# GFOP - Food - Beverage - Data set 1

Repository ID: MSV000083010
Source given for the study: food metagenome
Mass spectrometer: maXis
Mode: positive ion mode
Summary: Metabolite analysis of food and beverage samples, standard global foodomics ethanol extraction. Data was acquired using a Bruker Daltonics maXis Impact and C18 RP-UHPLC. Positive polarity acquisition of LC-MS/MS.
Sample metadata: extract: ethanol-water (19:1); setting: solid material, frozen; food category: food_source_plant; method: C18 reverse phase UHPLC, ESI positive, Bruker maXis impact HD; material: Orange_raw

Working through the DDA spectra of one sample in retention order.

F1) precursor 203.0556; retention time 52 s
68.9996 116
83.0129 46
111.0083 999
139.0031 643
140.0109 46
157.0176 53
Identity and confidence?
C8H11O6+; most likely C8H10O6 as [M+H]+. No structure assigned. Likely class: Carboxylic acids and derivatives. (p = 0.90).
Ranked candidates for C8H10O6 [M+H]+: Ethyl aconitate, CCOC(=O)C=C(CC(=O)O)C(=O)O, p=0.30; 3-ethoxycarbonylpent-2-enedioic acid, CCOC(=O)C(=CC(=O)O)CC(=O)O, p=0.22; 2-(3-ethoxy-3-oxopropylidene)propanedioic acid, CCOC(=O)CC=C(C(=O)O)C(=O)O, p=0.05; other, p=0.43
Annotated peaks: 111.0083 C5H3O3+ loss of C3H8O3; 83.0129 C4H3O2+

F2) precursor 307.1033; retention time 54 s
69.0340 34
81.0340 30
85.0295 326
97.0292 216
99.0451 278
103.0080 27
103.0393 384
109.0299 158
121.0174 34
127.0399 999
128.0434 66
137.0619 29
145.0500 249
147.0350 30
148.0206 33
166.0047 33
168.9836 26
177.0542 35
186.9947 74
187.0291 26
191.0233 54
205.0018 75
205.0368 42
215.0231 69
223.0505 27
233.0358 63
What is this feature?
Ion formula C12H19O9+; adduct and structure open. (p = 1.00).
Ranked candidates: CC(O)(CC(=O)O)CC(=O)OCC1OC(O)C(O)C(O)C1O as [M+H-H2O]+, p=0.30; OCC1=CC(O)C(O)C(OC2C(CO)OC(O)C(O)C2O)O1 as [M+H-H2O]+, p=0.04; CC(=O)OCC1OC(OC2COC(=O)C2)C(O)C(O)C1O as [M+H]+ (in silico), p=0.04; other, p=0.62
Annotated peaks: 145.0500 C6H9O4+; 127.0399 C6H7O3+; 103.0393 C4H7O3+; 99.0451 C5H7O2+; 97.0292 C5H5O2+; 85.0295 C4H5O2+

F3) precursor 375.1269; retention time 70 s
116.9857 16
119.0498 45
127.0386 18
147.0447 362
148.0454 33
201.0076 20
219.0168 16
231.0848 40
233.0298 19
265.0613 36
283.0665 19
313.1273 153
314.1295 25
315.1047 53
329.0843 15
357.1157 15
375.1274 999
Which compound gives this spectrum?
C14H24NaO10+; most likely C14H24O10 as [M+Na]+. No structure assigned. Likely class: Saccharolipids. This ion alone may not settle the call. (p = 0.93).
Annotated peaks: 375.1274 C14H24NaO10+ (precursor); 357.1157 C14H22NaO9+ loss of H2O; 329.0843 C12H18NaO9+ loss of C2H6O; 315.1047 C12H20NaO8+ loss of C2H4O2; 313.1273 C13H22NaO7+ loss of CH2O3; 283.0665 C9H15O10+ loss of C5H9Na; 233.0298 C8H9O8+; 231.0848 C8H16NaO6+; 147.0447 C9H7O2+; 127.0386 C6H7O3+; 119.0498 C8H7O+
